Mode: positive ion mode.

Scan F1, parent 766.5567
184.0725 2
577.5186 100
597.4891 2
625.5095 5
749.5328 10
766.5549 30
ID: Level 3: PG 34:1 | C40H77O10P | [M+NH4]+. Only the total of carbons and double bonds is known. Elutes at 5.9 min.
Assigned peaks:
- 766.5549: precursor
- 749.5328: C40H78O10P+ (loss of NH3)
- 577.5186: C37H69O4+ (loss of C3H12NO6P)

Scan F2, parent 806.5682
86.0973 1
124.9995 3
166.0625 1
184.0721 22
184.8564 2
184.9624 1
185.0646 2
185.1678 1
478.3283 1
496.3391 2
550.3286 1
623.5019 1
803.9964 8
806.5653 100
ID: phosphatidylcholine; PC 38:6; C46H80NO8P; [M+H]+. Sum composition; the individual chains are not resolved. Elutes at 6.1 min.
Assigned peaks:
- 806.5653: precursor
- 550.3286: C30H49NO6P+
- 184.0721: C5H15NO4P+
- 124.9995: C2H6O4P+
- 86.0973: C5H12N+

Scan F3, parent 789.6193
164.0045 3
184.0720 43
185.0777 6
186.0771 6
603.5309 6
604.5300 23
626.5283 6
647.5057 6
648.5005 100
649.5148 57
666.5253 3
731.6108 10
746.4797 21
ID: Not annotated. Elutes at 6.4 min.

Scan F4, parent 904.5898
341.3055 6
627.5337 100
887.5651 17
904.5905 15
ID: C47H87NO13P+; most likely C47H83O13P as [M+NH4]+. No structure assigned. Likely class: Glycerophospholipids. Estimated probability 0.99. Elutes at 5.9 min.
Assigned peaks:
- 904.5905: precursor
- 887.5651: C47H84O13P+ (loss of NH3)
- 627.5337: C41H71O4+
- 341.3055: C21H41O3+

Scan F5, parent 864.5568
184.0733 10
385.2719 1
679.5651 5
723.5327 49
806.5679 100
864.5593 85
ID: Precursor ion composition C51H79NO8P+; no structure assigned. Elutes at 6.2 min.
Assigned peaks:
- 864.5593: precursor
- 723.5327: C49H71O4+ (loss of C2H8NO4P)
- 679.5651: C45H75O4+ (loss of C6H4NO4P)
- 184.0733: C5H15NO4P+

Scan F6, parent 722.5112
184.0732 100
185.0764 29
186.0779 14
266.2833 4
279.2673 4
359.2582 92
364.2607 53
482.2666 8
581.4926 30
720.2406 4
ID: Ion formula C41H73NO7P+; adduct and structure open. Likely class: Glycerophospholipids. Estimated probability 1.00. Elutes at 6.4 min.
Assigned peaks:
- 581.4926: C39H65O3+ (loss of C2H8NO4P)
- 482.2666: C25H41NO6P+
- 359.2582: C23H35O3+
- 279.2673: C19H35O+
- 184.0732: C5H15NO4P+

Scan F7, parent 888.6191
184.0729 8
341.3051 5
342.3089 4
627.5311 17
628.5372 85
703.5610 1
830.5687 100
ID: No confident match or formula. Elutes at 5.9 min.

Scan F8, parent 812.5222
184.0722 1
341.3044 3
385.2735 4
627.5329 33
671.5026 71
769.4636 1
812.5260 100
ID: [M+H]+ of PE 42:10, C47H74NO8P (rule-based lipid annotation). Elutes at 5.9 min.
Assigned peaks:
- 812.5260: precursor
- 671.5026: C45H67O4+ (loss of C2H8NO4P)
- 627.5329: C41H71O4+ (loss of C6H4NO4P)
- 385.2735: C25H37O3+

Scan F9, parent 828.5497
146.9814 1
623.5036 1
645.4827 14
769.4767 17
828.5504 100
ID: C46H80NNaO8P+; most likely C46H80NO8P as [M+Na]+. No structure assigned. Estimated probability 0.92. Elutes at 6.1 min.
Assigned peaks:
- 828.5504: precursor
- 769.4767: C43H71NaO8P+ (loss of C3H9N)

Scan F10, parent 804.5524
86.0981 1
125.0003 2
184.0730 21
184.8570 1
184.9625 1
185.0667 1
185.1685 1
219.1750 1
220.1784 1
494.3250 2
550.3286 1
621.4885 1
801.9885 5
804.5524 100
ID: Level 3: PC 38:7 | C46H78NO8P | [M+H]+. Elutes at 5.6 min.
Assigned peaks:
- 804.5524: precursor
- 219.1750: C15H23O+
- 184.0730: C5H15NO4P+
- 125.0003: C2H6O4P+

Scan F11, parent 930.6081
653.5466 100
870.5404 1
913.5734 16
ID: C49H89NO13P+; most likely C49H85O13P as [M+NH4]+. No structure assigned. Likely class: Glycerophospholipids. Estimated probability 1.00. Elutes at 6.0 min.
Assigned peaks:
- 913.5734: C49H86O13P+ (loss of NH3)

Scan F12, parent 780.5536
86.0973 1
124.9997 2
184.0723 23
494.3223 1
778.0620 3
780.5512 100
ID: PC 36:5, C44H78NO8P, [M+H]+; phosphatidylcholine by its class-specific fragments. Elutes at 5.7 min.
Assigned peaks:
- 780.5512: precursor
- 494.3223: C24H49NO7P+
- 184.0723: C5H15NO4P+
- 124.9997: C2H6O4P+

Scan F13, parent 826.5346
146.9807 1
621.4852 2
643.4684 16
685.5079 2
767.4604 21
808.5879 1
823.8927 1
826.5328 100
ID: C46H78NNaO8P+; most likely C46H78NO8P as [M+Na]+. No structure assigned. Estimated probability 0.98. Elutes at 5.6 min.
Assigned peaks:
- 826.5328: precursor
- 767.4604: C43H69NaO8P+ (loss of C3H9N)

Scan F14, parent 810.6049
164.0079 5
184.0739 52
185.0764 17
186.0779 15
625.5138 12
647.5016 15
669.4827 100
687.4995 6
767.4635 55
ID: [M+H]+ of PC 38:4, C46H84NO8P (rule-based lipid annotation). Elutes at 5.9 min.
Assigned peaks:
- 669.4827: C38H70O7P+ (loss of C8H15NO)
- 625.5138: C34H74O7P+ (loss of C12H11NO)
- 184.0739: C5H15NO4P+

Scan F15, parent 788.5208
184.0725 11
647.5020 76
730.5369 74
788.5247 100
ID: Ion formula C45H75NO8P+; adduct and structure open. Likely class: Glycerophospholipids. Estimated probability 0.90. Elutes at 5.7 min.
Assigned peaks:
- 788.5247: precursor
- 647.5020: C43H67O4+ (loss of C2H8NO4P)
- 184.0725: C5H15NO4P+

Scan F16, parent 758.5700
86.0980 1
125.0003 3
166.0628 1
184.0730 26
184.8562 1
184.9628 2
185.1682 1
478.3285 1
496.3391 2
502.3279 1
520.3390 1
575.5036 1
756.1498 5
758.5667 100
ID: Level 3: PC 34:2 | C42H80NO8P | [M+H]+. Sum composition; the individual chains are not resolved. Elutes at 6.3 min.
Assigned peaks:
- 758.5667: precursor
- 496.3391: C24H51NO7P+
- 184.0730: C5H15NO4P+
- 125.0003: C2H6O4P+

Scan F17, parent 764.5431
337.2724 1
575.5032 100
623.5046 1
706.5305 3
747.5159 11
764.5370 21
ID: phosphatidylglycerol (or its isomer BMP); PG 34:2; C40H75O10P; [M+NH4]+. Elutes at 5.4 min.
Assigned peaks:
- 764.5370: precursor
- 747.5159: C40H76O10P+ (loss of NH3)
- 575.5032: C37H67O4+ (loss of C3H12NO6P)

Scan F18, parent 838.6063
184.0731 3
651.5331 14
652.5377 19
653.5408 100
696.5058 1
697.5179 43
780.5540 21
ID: Unknown. Elutes at 5.8 min.

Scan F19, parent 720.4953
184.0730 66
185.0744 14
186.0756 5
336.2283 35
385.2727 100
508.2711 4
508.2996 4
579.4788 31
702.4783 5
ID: Ion formula C41H71NO7P+; adduct and structure open. Likely class: Glycerophospholipids. Estimated probability 0.99. Elutes at 6.0 min.
Assigned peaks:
- 579.4788: C39H63O3+ (loss of C2H8NO4P)
- 336.2283: C16H35NO4P+
- 184.0730: C5H15NO4P+

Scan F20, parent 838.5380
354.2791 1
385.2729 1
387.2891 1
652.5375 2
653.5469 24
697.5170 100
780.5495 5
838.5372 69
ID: phosphatidylethanolamine; PE 44:11; C49H76NO8P; [M+H]+. Elutes at 6.0 min.
Assigned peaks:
- 838.5372: precursor
- 697.5170: C47H69O4+ (loss of C2H8NO4P)
- 653.5469: C43H73O4+ (loss of C6H4NO4P)

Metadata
Species: Mus musculus
Material: tibialis anterior skeletal muscle
Method: positive mode
Genotype: wild type
Data set: Metabolomics Workbench ST000753 - GNPS - Comparison of the metabolome and lipidome of wild type and mdx/mTR mice
Keywords: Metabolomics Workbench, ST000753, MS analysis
